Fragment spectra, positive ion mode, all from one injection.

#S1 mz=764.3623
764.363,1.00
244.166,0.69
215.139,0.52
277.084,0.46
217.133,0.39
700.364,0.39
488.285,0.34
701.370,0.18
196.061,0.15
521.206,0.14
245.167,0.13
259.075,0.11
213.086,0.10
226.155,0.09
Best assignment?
Ion C35H54N7O10S+, likely [M+H]+ of C35H53N7O10S; structure open. Retention time: 2.4 min.
Fragment ions: 215.139 = C10H19N2O3+ | 217.133 = C13H17N2O+ | 226.155 = C11H20N3O2+ | 244.166 = C11H22N3O3+ | 764.363 = C35H54N7O10S+ precursor

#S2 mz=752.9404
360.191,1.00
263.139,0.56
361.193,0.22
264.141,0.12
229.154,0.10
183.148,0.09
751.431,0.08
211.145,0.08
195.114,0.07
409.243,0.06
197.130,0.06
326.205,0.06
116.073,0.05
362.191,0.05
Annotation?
Not annotated. Retention time: 4.4 min.

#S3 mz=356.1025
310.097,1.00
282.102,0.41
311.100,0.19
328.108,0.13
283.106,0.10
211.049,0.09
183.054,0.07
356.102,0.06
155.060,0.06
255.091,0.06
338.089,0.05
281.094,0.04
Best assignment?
Ion C21H14N3O3+, likely [M+H]+ of C21H13N3O3; structure open. Retention time: 6.0 min.
Fragment ions: 155.060 = C10H7N2+ | 183.054 = C11H7N2O+ | 211.049 = C12H7N2O2+ | 255.091 = C18H11N2+ | 282.102 = C19H12N3+ loss of C2H2O3 | 310.097 = C20H12N3O+ loss of CH2O2 | 328.108 = C20H14N3O2+ loss of CO | 338.089 = C21H12N3O2+ loss of H2O | 356.102 = C21H14N3O3+ precursor
Structure candidates for C21H13N3O3 [M+H]+, most likely first: Pityriacitrin B, O=C(O)c1cc2c([nH]c3ccccc32)c(C(=O)c2c[nH]c3ccccc23)n1, p=43% | O=C(O)c1cc2c([nH]c3ccccc32)c(=O)c(-c2c[nH]c3ccccc23)n1, p=10% | not listed, p=47%

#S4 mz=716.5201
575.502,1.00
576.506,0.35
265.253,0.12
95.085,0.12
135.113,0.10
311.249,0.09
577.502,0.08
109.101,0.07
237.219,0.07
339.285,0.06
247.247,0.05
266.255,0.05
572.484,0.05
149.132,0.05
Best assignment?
PE 34:2, C39H74NO8P, [M+H]+; phosphatidylethanolamine by its class-specific fragments. Retention time: 7.8 min.
Fragment ions: 95.085 = C7H11+ | 109.101 = C8H13+ | 149.132 = C11H17+ | 237.219 = C16H29O+ | 265.253 = C18H33O+ | 575.502 = C37H67O4+

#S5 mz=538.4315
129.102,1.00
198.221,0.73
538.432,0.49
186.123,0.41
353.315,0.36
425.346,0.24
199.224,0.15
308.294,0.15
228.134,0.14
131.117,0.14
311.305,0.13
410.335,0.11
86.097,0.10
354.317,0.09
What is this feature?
Ion C29H56N5O4+, likely [M+H]+ of C29H55N5O4; structure open. Class: Carboxylic acids and derivatives. Retention time: 6.0 min.
Fragment ions: 86.097 = C5H12N+ | 129.102 = C6H13N2O+ | 131.117 = C6H15N2O+ | 186.123 = C8H16N3O2+ | 198.221 = C13H28N+ | 228.134 = C10H18N3O3+ | 308.294 = C20H38NO+ | 311.305 = C19H39N2O+ | 353.315 = C21H41N2O2+ | 410.335 = C23H44N3O3+ | 425.346 = C23H45N4O3+ | 538.432 = C29H56N5O4+ precursor

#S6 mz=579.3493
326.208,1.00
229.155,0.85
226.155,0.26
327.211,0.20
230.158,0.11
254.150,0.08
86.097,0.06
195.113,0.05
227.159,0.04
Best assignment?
Ion C28H47N6O7+, likely [M+H]+ of C28H46N6O7; structure open. Class: Polypeptides. Retention time: 3.8 min.
Fragment ions: 86.097 = C5H12N+ | 195.113 = C10H15N2O2+ | 226.155 = C11H20N3O2+ | 229.155 = C11H21N2O3+ | 254.150 = C12H20N3O3+ | 326.208 = C16H28N3O4+

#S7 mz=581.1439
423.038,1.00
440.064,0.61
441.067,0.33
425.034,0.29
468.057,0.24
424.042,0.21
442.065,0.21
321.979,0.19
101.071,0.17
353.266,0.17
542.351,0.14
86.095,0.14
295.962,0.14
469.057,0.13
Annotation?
Unassigned. Retention time: 6.5 min.

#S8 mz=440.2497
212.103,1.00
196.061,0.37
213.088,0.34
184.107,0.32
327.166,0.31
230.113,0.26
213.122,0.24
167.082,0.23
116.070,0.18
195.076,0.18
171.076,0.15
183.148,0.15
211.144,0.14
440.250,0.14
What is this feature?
Ion C20H34N5O6+, likely [M+H]+ of C20H33N5O6; structure open. Retention time: 2.3 min.
Fragment ions: 116.070 = C5H10NO2+ | 167.082 = C8H11N2O2+ | 171.076 = C7H11N2O3+ | 184.107 = C8H14N3O2+ | 195.076 = C9H11N2O3+ | 211.144 = C11H19N2O2+ | 212.103 = C9H14N3O3+ | 213.088 = C9H13N2O4+ | 230.113 = C9H16N3O4+ | 327.166 = C14H23N4O5+ | 440.250 = C20H34N5O6+ precursor
Structure candidates for C20H33N5O6 [M+H]+, most likely first: CCC(C)C(N)C(=O)N1CCCC1C(=O)NC(CC(N)=O)C(=O)N1CCCC1C(=O)O (in silico), p=7% | CC(C)CC(N)C(=O)N1CCCC1C(=O)NC(CC(N)=O)C(=O)N1CCCC1C(=O)O (in silico), p=5% | not listed, p=88%

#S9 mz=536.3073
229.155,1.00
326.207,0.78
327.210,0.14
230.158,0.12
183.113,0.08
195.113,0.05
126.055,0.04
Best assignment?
Ion C26H42N5O7+, likely [M+H]+ of C26H41N5O7; structure open. Class: Polypeptides. Retention time: 4.0 min.
Fragment ions: 126.055 = C6H8NO2+ | 183.113 = C9H15N2O2+ | 195.113 = C10H15N2O2+ | 229.155 = C11H21N2O3+
Structure candidates for C26H41N5O7 [M+H]+, most likely first: CCC(C)C(NC(=O)C1CCCN1C(=O)C1CCCN1C(=O)C(NC(=O)C1CCC(=O)N1)C(C)C)C(=O)O (in silico), p=10% | CC(C)CC(NC(=O)C1CCCN1C(=O)C1CCCN1C(=O)C(NC(=O)C1CCC(=O)N1)C(C)C)C(=O)O (in silico), p=6% | not listed, p=84%

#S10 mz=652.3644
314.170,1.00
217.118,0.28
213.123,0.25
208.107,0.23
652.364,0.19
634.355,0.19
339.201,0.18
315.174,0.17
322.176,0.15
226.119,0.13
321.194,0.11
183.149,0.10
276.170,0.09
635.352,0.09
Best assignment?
Ion C30H50N7O9+, likely [M+H]+ of C30H49N7O9; structure open. Class: Polypeptides. Retention time: 2.1 min.
Fragment ions: 183.149 = C10H19N2O+ | 213.123 = C10H17N2O3+ | 226.119 = C10H16N3O3+ | 634.355 = C30H48N7O8+ loss of H2O | 652.364 = C30H50N7O9+ precursor
Structure candidates for C30H49N7O9 [M+H]+, most likely first: CC(C)CC(NC(=O)C1CCCN1C(=O)C(N)CCC(N)=O)C(=O)N1CCCC1C(=O)N1CCCC1C(=O)NC(C(=O)O)C(C)O (in silico), p=16% | not listed, p=84%

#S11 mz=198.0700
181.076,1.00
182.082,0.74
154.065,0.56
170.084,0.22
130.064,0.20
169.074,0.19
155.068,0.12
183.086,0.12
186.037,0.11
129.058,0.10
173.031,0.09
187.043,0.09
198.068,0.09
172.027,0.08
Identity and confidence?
Unknown. Retention time: 4.3 min.

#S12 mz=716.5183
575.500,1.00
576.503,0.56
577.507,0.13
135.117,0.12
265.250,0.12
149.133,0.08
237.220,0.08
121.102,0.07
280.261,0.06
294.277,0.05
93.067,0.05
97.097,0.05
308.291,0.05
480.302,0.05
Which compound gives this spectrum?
Level 3: PE 34:2 | C39H74NO8P | [M+H]+. Retention time: 9.4 min.
Fragment ions: 121.102 = C9H13+ | 135.117 = C10H15+ | 149.133 = C11H17+ | 237.220 = C16H29O+ | 265.250 = C18H33O+ | 280.261 = C18H34NO+ | 294.277 = C19H36NO+ | 575.500 = C37H67O4+ | 576.503 = C36H66NO4+

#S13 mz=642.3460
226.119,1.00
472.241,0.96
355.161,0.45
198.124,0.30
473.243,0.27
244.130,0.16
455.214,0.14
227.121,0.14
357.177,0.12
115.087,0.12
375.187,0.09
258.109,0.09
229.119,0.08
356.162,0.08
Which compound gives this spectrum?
Ion C28H48N7O10+, likely [M+H]+ of C28H47N7O10; structure open. Retention time: 3.0 min.
Fragment ions: 115.087 = C5H11N2O+ | 198.124 = C9H16N3O2+ | 226.119 = C10H16N3O3+

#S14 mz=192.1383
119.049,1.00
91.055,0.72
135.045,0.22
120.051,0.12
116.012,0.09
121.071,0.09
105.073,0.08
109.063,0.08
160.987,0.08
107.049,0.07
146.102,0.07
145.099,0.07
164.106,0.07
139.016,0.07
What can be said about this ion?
The ion is C12H18NO+. Class: Benzene and substituted derivatives. Retention time: 5.3 min.
Fragment ions: 91.055 = C7H7+ | 107.049 = C7H7O+ loss of C5H11N | 109.063 = C7H9O+ loss of C5H9N | 119.049 = C8H7O+ loss of C4H11N | 164.106 = C10H14NO+ loss of C2H4

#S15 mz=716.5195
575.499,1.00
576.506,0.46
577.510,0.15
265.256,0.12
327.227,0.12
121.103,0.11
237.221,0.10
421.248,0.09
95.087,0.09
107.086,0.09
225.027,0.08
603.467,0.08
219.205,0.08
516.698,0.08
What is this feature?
Level 3: PE 34:2 | C39H74NO8P | [M+H]+. Retention time: 7.5 min.
Fragment ions: 95.087 = C7H11+ | 107.086 = C8H11+ | 121.103 = C9H13+ | 237.221 = C16H29O+ | 265.256 = C18H33O+

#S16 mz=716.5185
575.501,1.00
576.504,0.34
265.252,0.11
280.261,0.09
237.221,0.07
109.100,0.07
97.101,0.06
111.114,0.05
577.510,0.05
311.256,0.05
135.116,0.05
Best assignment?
Level 3: PE 34:2 | C39H74NO8P | [M+H]+. Only the total of carbons and double bonds is known. Retention time: 8.9 min.
Fragment ions: 97.101 = C7H13+ | 109.100 = C8H13+ | 135.116 = C10H15+ | 237.221 = C16H29O+ | 265.252 = C18H33O+ | 280.261 = C18H34NO+ | 311.256 = C19H35O3+ | 575.501 = C37H67O4+

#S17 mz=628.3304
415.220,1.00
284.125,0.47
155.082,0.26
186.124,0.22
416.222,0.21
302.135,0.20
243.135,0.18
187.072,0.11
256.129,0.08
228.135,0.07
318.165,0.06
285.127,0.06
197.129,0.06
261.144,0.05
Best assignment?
Ion C27H46N7O10+, likely [M+H]+ of C27H45N7O10; structure open. Retention time: 2.9 min.
Fragment ions: 155.082 = C7H11N2O2+ | 186.124 = C8H16N3O2+ | 197.129 = C10H17N2O2+ | 228.135 = C10H18N3O3+
Structure candidates for C27H45N7O10 [M+H]+, most likely first: CCC(C)C(NC(=O)C(CCC(=O)O)NC(=O)CNC(=O)C1CCCN1C(=O)C(NC(=O)C(N)CC(N)=O)C(C)C)C(=O)O (in silico), p=8% | CC(C)CC(NC(=O)C(CCC(=O)O)NC(=O)CNC(=O)C1CCCN1C(=O)C(NC(=O)C(N)CC(N)=O)C(C)C)C(=O)O (in silico), p=3% | not listed, p=89%

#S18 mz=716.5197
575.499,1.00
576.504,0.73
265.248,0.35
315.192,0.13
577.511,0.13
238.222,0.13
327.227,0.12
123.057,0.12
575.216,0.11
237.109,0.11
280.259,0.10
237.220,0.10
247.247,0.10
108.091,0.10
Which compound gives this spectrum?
phosphatidylethanolamine; PE 34:2; C39H74NO8P; [M+H]+. Only the total of carbons and double bonds is known. Retention time: 7.5 min.
Fragment ions: 237.220 = C16H29O+

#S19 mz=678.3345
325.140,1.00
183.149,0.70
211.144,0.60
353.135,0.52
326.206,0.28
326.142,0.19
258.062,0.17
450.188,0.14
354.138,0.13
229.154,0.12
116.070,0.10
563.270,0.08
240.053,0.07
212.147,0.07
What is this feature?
Not annotated. Retention time: 4.5 min.

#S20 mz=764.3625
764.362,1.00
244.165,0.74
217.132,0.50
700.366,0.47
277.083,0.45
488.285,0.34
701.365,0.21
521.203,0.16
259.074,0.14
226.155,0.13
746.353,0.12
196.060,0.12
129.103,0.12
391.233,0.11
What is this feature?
Ion C35H54N7O10S+, likely [M+H]+ of C35H53N7O10S; structure open. Retention time: 2.2 min.
Fragment ions: 129.103 = C6H13N2O+ | 226.155 = C11H20N3O2+ | 244.165 = C11H22N3O3+ | 746.353 = C35H52N7O9S+ loss of H2O | 764.362 = C35H54N7O10S+ precursor

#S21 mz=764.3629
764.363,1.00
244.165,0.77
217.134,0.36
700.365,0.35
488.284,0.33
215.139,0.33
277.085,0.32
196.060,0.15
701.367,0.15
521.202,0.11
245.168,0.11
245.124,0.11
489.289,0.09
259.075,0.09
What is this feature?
Ion C35H54N7O10S+, likely [M+H]+ of C35H53N7O10S; structure open. Retention time: 2.4 min.
Fragment ions: 215.139 = C10H19N2O3+ | 217.134 = C13H17N2O+ | 244.165 = C11H22N3O3+ | 245.124 = C9H17N4O4+ | 764.363 = C35H54N7O10S+ precursor

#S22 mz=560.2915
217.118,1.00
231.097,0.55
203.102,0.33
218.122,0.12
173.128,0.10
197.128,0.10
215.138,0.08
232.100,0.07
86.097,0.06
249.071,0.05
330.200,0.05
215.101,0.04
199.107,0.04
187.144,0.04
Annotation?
Ion C24H42N5O10+, likely [M+H]+ of C24H41N5O10; structure open. Retention time: 2.3 min.
Fragment ions: 86.097 = C5H12N+ | 173.128 = C8H17N2O2+ | 187.144 = C9H19N2O2+ | 197.128 = C10H17N2O2+ | 199.107 = C9H15N2O3+ | 203.102 = C8H15N2O4+ | 215.138 = C10H19N2O3+ | 217.118 = C9H17N2O4+ | 231.097 = C9H15N2O5+
Structure candidates for C24H41N5O10 [M+H]+, most likely first: CCC(C)C(NC(=O)C(CCC(=O)O)NC(=O)C(N)C(C)O)C(=O)N1CCCC1C(=O)NC(C(=O)O)C(C)O (in silico), p=12% | CC(C)CC(NC(=O)C(CCC(=O)O)NC(=O)C(N)C(C)O)C(=O)N1CCCC1C(=O)NC(C(=O)O)C(C)O (in silico), p=7% | not listed, p=81%

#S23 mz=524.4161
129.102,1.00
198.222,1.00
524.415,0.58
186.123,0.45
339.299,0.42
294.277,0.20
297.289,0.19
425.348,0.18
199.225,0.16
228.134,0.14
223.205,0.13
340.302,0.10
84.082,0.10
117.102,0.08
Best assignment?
Ion C28H54N5O4+, likely [M+H]+ of C28H53N5O4; structure open. Class: Carboxylic acids and derivatives. Retention time: 5.8 min.
Fragment ions: 84.082 = C5H10N+ | 117.102 = C5H13N2O+ | 129.102 = C6H13N2O+ | 186.123 = C8H16N3O2+ | 198.222 = C13H28N+ | 223.205 = C15H27O+ | 228.134 = C10H18N3O3+ | 294.277 = C19H36NO+ | 297.289 = C18H37N2O+ | 339.299 = C20H39N2O2+ | 425.348 = C23H45N4O3+ loss of C5H9NO | 524.415 = C28H54N5O4+ precursor

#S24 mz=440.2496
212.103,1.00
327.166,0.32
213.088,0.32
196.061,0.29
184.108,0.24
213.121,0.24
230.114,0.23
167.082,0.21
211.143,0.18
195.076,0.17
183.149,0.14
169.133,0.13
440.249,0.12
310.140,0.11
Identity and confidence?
Ion C20H34N5O6+, likely [M+H]+ of C20H33N5O6; structure open. Retention time: 2.3 min.
Fragment ions: 167.082 = C8H11N2O2+ | 169.133 = C9H17N2O+ | 183.149 = C10H19N2O+ | 184.108 = C8H14N3O2+ | 195.076 = C9H11N2O3+ | 211.143 = C11H19N2O2+ | 212.103 = C9H14N3O3+ | 213.088 = C9H13N2O4+ | 230.114 = C9H16N3O4+ | 327.166 = C14H23N4O5+ | 440.249 = C20H34N5O6+ precursor
Structure candidates for C20H33N5O6 [M+H]+, most likely first: CCC(C)C(N)C(=O)N1CCCC1C(=O)NC(CC(N)=O)C(=O)N1CCCC1C(=O)O (in silico), p=7% | CC(C)CC(N)C(=O)N1CCCC1C(=O)NC(CC(N)=O)C(=O)N1CCCC1C(=O)O (in silico), p=5% | not listed, p=88%

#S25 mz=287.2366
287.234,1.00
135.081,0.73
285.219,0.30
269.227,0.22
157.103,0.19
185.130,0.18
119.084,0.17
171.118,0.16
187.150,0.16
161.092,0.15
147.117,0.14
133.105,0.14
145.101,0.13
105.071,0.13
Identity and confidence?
The ion is C20H31O+. Retention time: 8.3 min.
Fragment ions: 105.071 = C8H9+ | 119.084 = C9H11+ | 135.081 = C9H11O+ | 145.101 = C11H13+ | 147.117 = C11H15+ | 157.103 = C12H13+ | 171.118 = C13H15+ | 187.150 = C14H19+ | 269.227 = C20H29+ loss of H2O | 287.234 = C20H31O+ precursor

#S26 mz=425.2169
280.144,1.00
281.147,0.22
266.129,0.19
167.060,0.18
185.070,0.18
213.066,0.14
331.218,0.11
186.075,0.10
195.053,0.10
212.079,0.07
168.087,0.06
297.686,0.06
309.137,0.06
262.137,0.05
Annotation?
Ion C23H29N4O4+, likely [M+H]+ of C23H28N4O4; structure open. Class: Carboxylic acids and derivatives. Retention time: 6.1 min.
Fragment ions: 167.060 = C11H7N2+ | 185.070 = C11H9N2O+ | 213.066 = C12H9N2O2+ | 262.137 = C17H16N3+ | 266.129 = C16H16N3O+ | 280.144 = C17H18N3O+
Structure candidates for C23H28N4O4 [M+H]+, most likely first: CC(C)CC(NC(=O)c1cc2c(cn1)[nH]c1ccccc12)C(=O)NC(C(=O)O)C(C)C, p=20% | CCC(C)C(NC(=O)c1cc2c(cn1)[nH]c1ccccc12)C(=O)NC(C(=O)O)C(C)C, p=19% | not listed, p=61%

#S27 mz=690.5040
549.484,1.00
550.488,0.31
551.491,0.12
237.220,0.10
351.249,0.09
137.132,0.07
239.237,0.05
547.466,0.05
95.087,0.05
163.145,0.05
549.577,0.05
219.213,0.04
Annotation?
PE 32:1, C37H72NO8P, [M+H]+; phosphatidylethanolamine by its class-specific fragments. Retention time: 9.6 min.
Fragment ions: 95.087 = C7H11+ | 137.132 = C10H17+ | 219.213 = C16H27+ | 237.220 = C16H29O+ | 239.237 = C16H31O+

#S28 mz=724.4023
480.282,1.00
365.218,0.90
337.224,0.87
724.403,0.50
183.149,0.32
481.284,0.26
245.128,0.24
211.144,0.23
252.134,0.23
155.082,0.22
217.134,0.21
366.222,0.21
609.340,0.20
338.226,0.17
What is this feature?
Ion C37H54N7O8+, likely [M+H]+ of C37H53N7O8; structure open. Class: Polypeptides. Retention time: 3.7 min.
Fragment ions: 155.082 = C7H11N2O2+ | 183.149 = C10H19N2O+ | 211.144 = C11H19N2O2+ | 217.134 = C13H17N2O+ | 245.128 = C14H17N2O2+ | 252.134 = C12H18N3O3+ | 724.403 = C37H54N7O8+ precursor
Structure candidates for C37H53N7O8 [M+H]+, most likely first: CCC(C)C(NC(=O)C1CCCN1C(=O)CNC(=O)C1CCCN1C(=O)C(Cc1ccccc1)NC(=O)C1CCCN1)C(=O)N1CCCC1C(=O)O (in silico), p=15% | CC(C)CC(NC(=O)C1CCCN1C(=O)CNC(=O)C1CCCN1C(=O)C(Cc1ccccc1)NC(=O)C1CCCN1)C(=O)N1CCCC1C(=O)O (in silico), p=3% | not listed, p=82%

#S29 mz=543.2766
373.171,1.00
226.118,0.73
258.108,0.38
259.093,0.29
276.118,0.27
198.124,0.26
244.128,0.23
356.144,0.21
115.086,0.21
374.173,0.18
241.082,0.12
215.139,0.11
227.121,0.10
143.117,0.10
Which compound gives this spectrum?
Ion C23H39N6O9+, likely [M+H]+ of C23H38N6O9; structure open. Retention time: 2.3 min.
Fragment ions: 115.086 = C5H11N2O+ | 143.117 = C7H15N2O+ | 198.124 = C9H16N3O2+ | 215.139 = C10H19N2O3+ | 226.118 = C10H16N3O3+ | 244.128 = C10H18N3O4+ | 258.108 = C10H16N3O5+
Structure candidates for C23H38N6O9 [M+H]+, most likely first: CCC(C)C(NC(=O)CN)C(=O)N1CCCC1C(=O)NC(CCC(N)=O)C(=O)NC(CCC(=O)O)C(=O)O (in silico), p=12% | CC(C)CC(NC(=O)CN)C(=O)N1CCCC1C(=O)NC(CCC(N)=O)C(=O)NC(CCC(=O)O)C(=O)O (in silico), p=9% | not listed, p=79%

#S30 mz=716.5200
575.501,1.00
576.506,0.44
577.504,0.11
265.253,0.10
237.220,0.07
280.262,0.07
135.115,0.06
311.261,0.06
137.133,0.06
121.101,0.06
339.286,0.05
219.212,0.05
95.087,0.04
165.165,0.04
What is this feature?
Fragments are those of a phosphatidylethanolamine. Mass fits PE 34:2, C39H74NO8P, as [M+H]+. Retention time: 8.3 min.
Fragment ions: 95.087 = C7H11+ | 121.101 = C9H13+ | 135.115 = C10H15+ | 137.133 = C10H17+ | 165.165 = C12H21+ | 219.212 = C16H27+ | 237.220 = C16H29O+ | 265.253 = C18H33O+ | 280.262 = C18H34NO+ | 311.261 = C19H35O3+ | 339.286 = C21H39O3+ | 575.501 = C37H67O4+

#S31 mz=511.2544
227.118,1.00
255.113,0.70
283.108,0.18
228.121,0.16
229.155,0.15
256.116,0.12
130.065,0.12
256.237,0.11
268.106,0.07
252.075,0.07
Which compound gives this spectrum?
Ion C27H35N4O6+, likely [M+H]+ of C27H34N4O6; structure open. Retention time: 4.5 min.
Fragment ions: 130.065 = C9H8N+ | 227.118 = C14H15N2O+ | 229.155 = C11H21N2O3+ | 255.113 = C15H15N2O2+ | 283.108 = C16H15N2O3+

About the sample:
Source given for the study: environmental samples
Mass spectrometer: maXis
Preparation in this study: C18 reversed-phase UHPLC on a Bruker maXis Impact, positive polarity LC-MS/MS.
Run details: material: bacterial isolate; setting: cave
Dataset: Cave Bacteria Metabolic Profiling
